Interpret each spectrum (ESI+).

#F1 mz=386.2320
  peak 386.231 / 100 <precursor>
  peak 190.158 / 14 <C13H20N+>
  peak 368.220 / 2 <C23H30NO3+>
  peak 212.141 / 1
  peak 368.152 / 1
  peak 297.152 / 1
Call: Tentative composition C23H32NO4+. RT 311 s.

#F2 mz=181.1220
  peak 181.122 / 100 <precursor>
  peak 163.111 / 6 <C11H15O+>
  peak 135.116 / 4 <C10H15+>
  peak 121.101 / 1 <C9H13+>
  peak 107.085 / 1 <C8H11+>
  peak 139.075 / 1 <C8H11O2+>
  peak 145.101 / 1 <C11H13+>
  peak 95.085 / 1 <C7H11+>
  peak 125.059 / 1 <C7H9O2+>
  peak 121.064 / 1
  peak 163.075 / 1
  peak 166.078 / 1
  peak 135.080 / 1
Call: [M+H]+ of C11H16O2. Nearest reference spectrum Dihydroactinidiolide, CC1(C)CCCC2(C)OC(=O)C=C12; the fit is partial, so an isomer is as likely. Compound class: Organoheterocyclic compounds > Benzofurans. RT 424 s.

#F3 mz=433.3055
  peak 433.306 / 100 <precursor>
  peak 415.294 / 22 <C25H39N2O3+>
  peak 170.117 / 6 <C9H16NO2+>
  peak 196.133 / 2 <C11H18NO2+>
  peak 156.101 / 2 <C8H14NO2+>
  peak 261.198 / 2
  peak 203.143 / 1
  peak 107.085 / 1 <C8H11+>
  peak 194.118 / 1 <C11H16NO2+>
  peak 415.183 / 1
  peak 214.145 / 1
  peak 271.155 / 1
  peak 161.133 / 1
  peak 398.272 / 1
Call: Composition C25H41N2O4+; not identified further. RT 348 s.

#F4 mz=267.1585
  peak 267.159 / 100 <precursor>
  peak 249.147 / 96 <C15H21O3+>
  peak 193.085 / 61 <C11H13O3+>
  peak 211.096 / 56 <C11H15O4+>
  peak 151.075 / 51 <C9H11O2+>
  peak 189.127 / 24 <C13H17O+>
  peak 207.137 / 19 <C13H19O2+>
  peak 209.116 / 18 <C12H17O3+>
  peak 239.142 / 15
  peak 235.132 / 15 <C14H19O3+>
  peak 207.100 / 14 <C12H15O3+>
  peak 239.105 / 12
  peak 231.138 / 11 <C15H19O2+>
  peak 221.131 / 10
Call: Composition C15H23O4+; not identified further. RT 372 s.

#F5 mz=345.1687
  peak 287.127 / 100 <C17H19O4+>
  peak 345.169 / 55 <precursor>
  peak 259.132 / 23 <C16H19O3+>
  peak 285.147 / 20 <C18H21O3+>
  peak 303.158 / 19 <C18H23O4+>
  peak 327.159 / 11
  peak 261.111 / 8 <C15H17O4+>
  peak 288.130 / 8
  peak 299.163 / 7 <C19H23O3+>
  peak 257.152 / 7 <C17H21O2+>
  peak 267.137 / 4 <C18H19O2+>
  peak 245.116 / 4
  peak 219.101 / 4
  peak 231.137 / 3
Call: Composition C20H25O5+; not identified further. RT 377 s.

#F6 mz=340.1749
  peak 294.169 / 100 <C16H24NO4+>
  peak 203.106 / 33 <C13H15O2+>
  peak 207.137 / 29 <C13H19O2+>
  peak 308.150 / 28
  peak 262.144 / 25 <C15H20NO3+>
  peak 175.112 / 24 <C12H15O+>
  peak 202.122 / 17 <C13H16NO+>
  peak 280.153 / 16 <C15H22NO4+>
  peak 208.119 / 16
  peak 230.117 / 15 <C14H16NO2+>
  peak 155.106 / 15 <C9H15O2+>
  peak 234.147 / 14 <C14H20NO2+>
  peak 248.127 / 13 <C14H18NO3+>
  peak 95.085 / 12 <C7H11+>
Call: Likely formula C17H25NO6 ([M+H]+, ion C17H26NO6+). Likely class: Carboxylic acids and derivatives. RT 280 s.

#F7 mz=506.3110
  peak 506.311 / 100 <precursor>
  peak 488.299 / 34 <C28H42NO6+>
  peak 110.096 / 31 <C7H12N+>
  peak 432.309 / 8 <C26H42NO4+>
  peak 470.289 / 5 <C28H40NO5+>
  peak 478.316 / 3
  peak 152.143 / 1 <C10H18N+>
  peak 414.303 / 1
  peak 488.239 / 1
  peak 126.091 / 1
  peak 180.139 / 1
  peak 93.070 / 1
  peak 410.206 / 1
  peak 135.080 / 1
Call: Tentative composition C28H44NO7+. RT 328 s.

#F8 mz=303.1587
  peak 303.158 / 100 <precursor>
  peak 243.137 / 46 <C16H19O2+>
  peak 69.033 / 34 <C4H5O+>
  peak 245.116 / 26 <C15H17O3+>
  peak 219.101 / 20 <C13H15O3+>
  peak 285.149 / 16
  peak 261.146 / 12 <C16H21O3+>
  peak 257.151 / 12
  peak 217.122 / 9 <C14H17O2+>
  peak 243.099 / 8
  peak 215.143 / 7 <C15H19O+>
  peak 151.075 / 7 <C9H11O2+>
  peak 285.121 / 6
  peak 177.091 / 6 <C11H13O2+>
Call: Composition C18H23O4+; not identified further. RT 331 s.

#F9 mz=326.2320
  peak 251.200 / 100 <C16H27O2+>
  peak 326.232 / 49 <precursor>
  peak 233.189 / 25 <C16H25O+>
  peak 76.039 / 24 <C2H6NO2+>
  peak 109.101 / 16 <C8H13+>
  peak 95.085 / 14 <C7H11+>
  peak 215.179 / 13 <C16H23+>
  peak 280.226 / 13 <C17H30NO2+>
  peak 123.116 / 11 <C9H15+>
  peak 223.205 / 10 <C15H27O+>
  peak 135.116 / 9 <C10H15+>
  peak 81.069 / 9 <C6H9+>
  peak 121.101 / 7 <C9H13+>
  peak 308.222 / 7 <C18H30NO3+>
Call: Composition C18H32NO4+; not identified further. Likely class: Carboxylic acids and derivatives. RT 294 s.

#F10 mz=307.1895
  peak 151.075 / 100 <C9H11O2+>
  peak 307.190 / 91 <precursor>
  peak 207.137 / 61 <C13H19O2+>
  peak 189.127 / 31 <C13H17O+>
  peak 249.148 / 27 <C15H21O3+>
  peak 231.137 / 22 <C15H19O2+>
  peak 289.179 / 18 <C18H25O3+>
  peak 247.131 / 10
  peak 251.126 / 9 <C14H19O4+>
  peak 289.144 / 8
  peak 233.116 / 8 <C14H17O3+>
  peak 123.080 / 6 <C8H11O+>
  peak 261.147 / 6 <C16H21O3+>
  peak 229.122 / 5 <C15H17O2+>
Call: Composition C18H27O4+; not identified further. RT 392 s.

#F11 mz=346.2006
  peak 346.201 / 100 <precursor>
  peak 229.158 / 20 <C16H21O+>
  peak 328.191 / 2
  peak 211.148 / 2 <C16H19+>
  peak 118.049 / 2 <C4H8NO3+>
  peak 169.101 / 1 <C13H13+>
  peak 288.132 / 1
  peak 95.085 / 1
Call: Composition C20H28NO4+; not identified further. RT 350 s.

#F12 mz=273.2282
  peak 273.228 / 100 <precursor>
  peak 196.169 / 12 <C12H22NO+>
  peak 239.175 / 11
  peak 256.201 / 8 <C13H26N3O2+>
  peak 242.104 / 6
  peak 70.065 / 5 <C4H8N+>
  peak 113.071 / 5 <C5H9N2O+>
  peak 255.217 / 4 <C13H27N4O+>
  peak 261.069 / 2
  peak 245.095 / 2
  peak 253.064 / 2
  peak 245.129 / 2
  peak 227.105 / 2
  peak 267.080 / 2
Call: Composition C13H29N4O2+; not identified further. RT 268 s.
Chance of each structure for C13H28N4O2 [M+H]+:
33% CCCCCCCNC(CCCNC(=N)N)C(=O)O
11% CCCCCC(C)NC(CCCNC(=N)N)C(=O)O
56% other

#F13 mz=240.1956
  peak 240.197 / 100 <precursor>
  peak 104.070 / 44 <C4H10NO2+>
  peak 172.133 / 38 <C9H18NO2+>
  peak 69.069 / 16 <C5H9+>
  peak 116.070 / 6 <C5H10NO2+>
  peak 170.117 / 6 <C9H16NO2+>
  peak 87.044 / 4 <C4H7O2+>
  peak 98.060 / 2 <C5H8NO+>
  peak 233.040 / 2
Call: Likely formula C14H25NO2 ([M+H]+, ion C14H26NO2+). RT 265 s.
Chance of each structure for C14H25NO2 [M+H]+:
11% CC(C)=CCN(CC=C(C)C)CCCC(=O)O (in silico)
89% other

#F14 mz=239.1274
  peak 221.116 / 100 <C13H17O3+>
  peak 211.111 / 70
  peak 179.106 / 42 <C11H15O2+>
  peak 193.122 / 35 <C12H17O2+>
  peak 211.148 / 32
  peak 197.095 / 32
  peak 211.074 / 29
  peak 125.095 / 27 <C8H13O+>
  peak 179.069 / 27 <C10H11O3+>
  peak 137.096 / 24 <C9H13O+>
  peak 193.085 / 23 <C11H13O3+>
  peak 161.095 / 21 <C11H13O+>
  peak 183.117 / 20
  peak 169.101 / 20
Call: Composition C13H19O4+; not identified further. RT 338 s.
Chance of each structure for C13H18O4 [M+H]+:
5% Marinopyrone A, COc1c(C)c(C=CC(C)CO)oc(=O)c1C
4% 9-Hydroxylarone, CCC(O)C=C(C)c1cc(OC)c(C)c(=O)o1
3% Aspidinol C, COc1cc(O)c(C(=O)CC(C)C)c(O)c1C
88% other

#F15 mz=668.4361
  peak 668.436 / 100 <precursor>
  peak 650.424 / 32 <C36H60NO9+>
  peak 155.106 / 26 <C9H15O2+>
  peak 298.200 / 23 <C16H28NO4+>
  peak 279.158 / 12 <C16H23O4+>
  peak 161.095 / 10 <C11H13O+>
  peak 632.414 / 9 <C36H58NO8+>
  peak 215.127 / 9 <C11H19O4+>
  peak 354.263 / 8 <C20H36NO4+>
  peak 261.148 / 8 <C16H21O3+>
  peak 88.039 / 7 <C3H6NO2+>
  peak 211.132 / 7 <C12H19O3+>
  peak 624.448 / 6
  peak 280.190 / 5 <C16H26NO3+>
Call: Tentative composition C36H62NO10+. RT 451 s.

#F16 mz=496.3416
  peak 496.341 / 100 <precursor>
  peak 182.153 / 66 <C11H20NO+>
  peak 369.301 / 10 <C25H39NO+•>
  peak 478.327 / 6
  peak 195.161 / 5
  peak 183.157 / 3
  peak 354.277 / 3 <C24H36NO+>
  peak 222.184 / 3 <C14H24NO+>
  peak 262.216 / 3 <C17H28NO+>
  peak 370.307 / 2
  peak 154.123 / 2
  peak 368.294 / 2
  peak 303.206 / 2
  peak 175.111 / 2
Call: Level 4: C31H46NO4+. RT 404 s.

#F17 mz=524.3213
  peak 524.320 / 100 <precursor>
  peak 506.309 / 70 <C28H44NO7+>
  peak 450.319 / 12 <C26H44NO5+>
  peak 110.096 / 9 <C7H12N+>
  peak 488.297 / 7 <C28H42NO6+>
  peak 506.216 / 2
  peak 506.244 / 2
  peak 470.288 / 1
Call: Tentative composition C28H46NO8+. Likely class: Steroids and steroid derivatives. RT 293 s.

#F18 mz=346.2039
  peak 346.204 / 100 <precursor>
  peak 194.084 / 71 <C7H16NO3S+>
  peak 176.073 / 55 <C7H14NO2S+>
  peak 298.200 / 30 <C16H28NO4+>
  peak 328.193 / 24 <C17H30NO3S+>
  peak 128.070 / 16 <C6H10NO2+>
  peak 158.063 / 14 <C7H12NOS+>
  peak 159.047 / 11 <C7H11O2S+>
  peak 135.117 / 9 <C10H15+>
  peak 331.989 / 7
  peak 93.070 / 6 <C7H9+>
  peak 294.050 / 6
  peak 321.658 / 4
  peak 107.928 / 4
Call: Tentative composition C17H32NO4S+. RT 438 s.

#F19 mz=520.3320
  peak 133.085 / 100 <C6H13O3+>
  peak 89.059 / 88 <C4H9O2+>
  peak 177.112 / 23 <C8H17O4+>
  peak 520.328 / 12 <precursor>
  peak 107.070 / 9
  peak 87.044 / 7 <C4H7O2+>
  peak 131.070 / 4 <C6H11O3+>
  peak 502.190 / 4
  peak 221.138 / 3 <C10H21O5+>
  peak 175.096 / 3 <C8H15O4+>
  peak 130.086 / 3
  peak 151.096 / 3
  peak 467.433 / 2
  peak 503.307 / 2
Call: undecaethylene glycol, C22H46O12, [M+NH4]+, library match (level 2). SMILES OCCOCCOCCOCCOCCOCCOCCOCCOCCOCCOCCO A positional isomer or stereoisomer could give the same spectrum. (Organic oxygen compounds / Organooxygen compounds). RT 235 s.

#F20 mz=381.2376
  peak 381.238 / 100 <precursor>
  peak 246.184 / 35 <C16H24NO+>
  peak 229.158 / 13 <C16H21O+>
  peak 105.069 / 10 <C8H9+>
  peak 119.085 / 8 <C9H11+>
  peak 201.163 / 7 <C15H21+>
  peak 211.147 / 3
  peak 109.100 / 3 <C8H13+>
  peak 95.085 / 2 <C7H11+>
  peak 118.049 / 2 <C4H8NO3+>
  peak 187.147 / 2 <C14H19+>
  peak 145.101 / 1
  peak 169.101 / 1
  peak 363.228 / 1
Call: Formula C20H32N2O5 ([M+H]+), rings plus double bonds: 6. No structure assigned. RT 279 s.

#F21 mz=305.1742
  peak 305.174 / 100 <precursor>
  peak 287.163 / 45 <C18H23O3+>
  peak 247.132 / 12 <C15H19O3+>
  peak 245.153 / 11 <C16H21O2+>
  peak 277.179 / 10 <C17H25O3+>
  peak 259.168 / 8 <C17H23O2+>
  peak 263.163 / 8 <C16H23O3+>
  peak 173.096 / 7 <C12H13O+>
  peak 245.116 / 6 <C15H17O3+>
  peak 151.075 / 6 <C9H11O2+>
  peak 205.121 / 5 <C13H17O2+>
  peak 153.090 / 4 <C9H13O2+>
  peak 259.131 / 4 <C16H19O3+>
  peak 269.153 / 4 <C18H21O2+>
Call: Composition C18H25O4+; not identified further. RT 404 s.

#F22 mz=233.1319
  peak 233.132 / 100 <precursor>
  peak 218.108 / 2 <C17H14+•>
  peak 91.054 / 2 <C7H7+>
  peak 205.100 / 1 <C16H13+>
  peak 105.069 / 1 <C8H9+>
  peak 191.085 / 1 <C15H11+>
  peak 209.038 / 1
  peak 155.085 / 1 <C12H11+>
  peak 221.033 / 1
Call: Composition C18H17+; not identified further. RT 391 s.

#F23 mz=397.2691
  peak 397.269 / 100 <precursor>
  peak 297.253 / 26 <C17H33N2O2+>
  peak 279.242 / 22 <C17H31N2O+>
  peak 379.258 / 10 <C21H35N2O4+>
  peak 384.000 / 1
  peak 379.162 / 1
  peak 365.226 / 1
  peak 279.270 / 1
  peak 285.131 / 1
  peak 136.921 / 1
  peak 130.031 / 1
  peak 271.080 / 1
  peak 383.301 / 1
  peak 67.041 / 1
Call: Tentative composition C21H37N2O5+. RT 325 s.

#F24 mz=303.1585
  peak 303.159 / 100 <precursor>
  peak 243.137 / 74 <C16H19O2+>
  peak 69.033 / 58 <C4H5O+>
  peak 219.101 / 32 <C13H15O3+>
  peak 245.116 / 28 <C15H17O3+>
  peak 285.148 / 26 <C18H21O3+>
  peak 257.153 / 23 <C17H21O2+>
  peak 261.147 / 22 <C16H21O3+>
  peak 151.075 / 16 <C9H11O2+>
  peak 285.182 / 14
  peak 149.096 / 13 <C10H13O+>
  peak 215.142 / 12 <C15H19O+>
  peak 177.091 / 12 <C11H13O2+>
  peak 243.102 / 10
Call: Composition C18H23O4+; not identified further. RT 406 s.

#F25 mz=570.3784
  peak 570.377 / 100 <precursor>
  peak 470.325 / 16 <C29H44NO4+>
  peak 552.367 / 11 <C34H50NO5+>
  peak 452.314 / 2 <C29H42NO3+>
  peak 534.357 / 2 <C34H48NO4+>
  peak 159.117 / 1 <C12H15+>
  peak 508.376 / 1 <C33H50NO3+>
  peak 111.080 / 1 <C7H11O+>
  peak 526.388 / 1 <C33H52NO4+>
  peak 128.107 / 1 <C7H14NO+>
  peak 136.111 / 1 <C9H14N+>
  peak 173.132 / 1 <C13H17+>
  peak 434.308 / 1
  peak 123.080 / 1 <C8H11O+>
Call: Tentative composition C34H52NO6+. RT 395 s.

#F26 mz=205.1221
  peak 205.122 / 100 <precursor>
  peak 187.111 / 3 <C13H15O+>
  peak 159.116 / 3 <C12H15+>
  peak 145.101 / 2 <C11H13+>
  peak 163.111 / 2 <C11H15O+>
  peak 177.090 / 2 <C11H13O2+>
  peak 177.127 / 1 <C12H17O+>
  peak 159.080 / 1 <C11H11O+>
  peak 163.075 / 1 <C10H11O2+>
  peak 177.054 / 1
  peak 187.075 / 1
  peak 145.064 / 1 <C10H9O+>
  peak 131.085 / 1 <C10H11+>
  peak 161.096 / 1 <C11H13O+>
Call: Composition C13H17O2+; not identified further. RT 328 s.

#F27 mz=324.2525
  peak 306.241 / 100 <C19H32NO2+>
  peak 288.231 / 90 <C19H30NO+>
  peak 324.250 / 78 <precursor>
  peak 100.075 / 19 <C5H10NO+>
  peak 109.101 / 18 <C8H13+>
  peak 95.085 / 17 <C7H11+>
  peak 135.116 / 17 <C10H15+>
  peak 121.100 / 13 <C9H13+>
  peak 260.237 / 13 <C18H30N+>
  peak 81.070 / 11 <C6H9+>
  peak 250.215 / 10 <C16H28NO+>
  peak 107.085 / 10 <C8H11+>
  peak 289.214 / 10 <C19H29O2+>
  peak 93.069 / 10 <C7H9+>
Call: Composition C19H34NO3+; not identified further. RT 442 s.

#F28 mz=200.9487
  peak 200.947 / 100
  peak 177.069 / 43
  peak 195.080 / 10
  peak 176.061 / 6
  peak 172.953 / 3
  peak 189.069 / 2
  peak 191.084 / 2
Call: No confident match or formula. RT 246 s.

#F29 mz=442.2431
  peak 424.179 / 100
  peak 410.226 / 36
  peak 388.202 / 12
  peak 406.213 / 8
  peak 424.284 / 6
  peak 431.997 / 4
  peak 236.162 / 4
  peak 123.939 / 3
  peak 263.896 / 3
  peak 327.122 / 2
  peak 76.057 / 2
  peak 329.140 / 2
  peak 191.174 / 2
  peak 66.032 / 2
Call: Unknown. RT 340 s.

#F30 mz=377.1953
  peak 345.169 / 100 <C20H25O5+>
  peak 303.158 / 50 <C18H23O4+>
  peak 377.195 / 34 <precursor>
  peak 140.037 / 27
  peak 359.184 / 4 <C21H27O5+>
  peak 287.128 / 4
  peak 285.148 / 4
  peak 317.174 / 4
  peak 299.164 / 4
  peak 327.158 / 3
  peak 245.116 / 3
  peak 141.041 / 3
  peak 313.179 / 2
  peak 261.146 / 2
Call: Likely formula C21H28O6 ([M+H]+, ion C21H29O6+). RT 459 s.

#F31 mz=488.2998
  peak 488.298 / 100 <precursor>
  peak 470.289 / 69 <C28H40NO5+>
  peak 110.096 / 31 <C7H12N+>
  peak 414.299 / 23 <C26H40NO3+>
  peak 452.282 / 3
  peak 150.128 / 2
  peak 470.230 / 2
  peak 460.309 / 2
  peak 227.143 / 1
Call: Composition C28H42NO6+; not identified further. RT 420 s.

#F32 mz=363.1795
  peak 345.168 / 100 <C20H25O5+>
  peak 303.158 / 75 <C18H23O4+>
  peak 363.180 / 67 <precursor>
  peak 287.127 / 11 <C17H19O4+>
  peak 261.147 / 8 <C16H21O3+>
  peak 191.069 / 7 <C11H11O3+>
  peak 299.162 / 7 <C19H23O3+>
  peak 303.126 / 5
  peak 285.149 / 5
  peak 313.178 / 5
  peak 327.156 / 4
  peak 261.111 / 4 <C15H17O4+>
  peak 345.208 / 4
  peak 259.131 / 4
Call: Likely formula C20H26O6 ([M+H]+, ion C20H27O6+). RT 364 s.

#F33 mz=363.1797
  peak 345.167 / 100 <C20H25O5+>
  peak 303.158 / 66 <C18H23O4+>
  peak 363.182 / 55 <precursor>
  peak 287.126 / 7 <C17H19O4+>
  peak 269.172 / 7
  peak 331.129 / 4
  peak 268.169 / 4
  peak 252.146 / 4
  peak 150.091 / 3
  peak 224.151 / 3
  peak 287.182 / 3
  peak 303.130 / 3
  peak 245.116 / 3
  peak 191.070 / 3
Call: Likely formula C20H26O6 ([M+H]+, ion C20H27O6+). RT 316 s.

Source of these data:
Source given for the study: environmental samples
Instrument: LTQ Orbitrap Elite
Setting: coastal pier, diel sampling
Method: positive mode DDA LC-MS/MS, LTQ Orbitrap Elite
Extract: PPL solid-phase extraction
Material: seawater dissolved organic matter
Dataset: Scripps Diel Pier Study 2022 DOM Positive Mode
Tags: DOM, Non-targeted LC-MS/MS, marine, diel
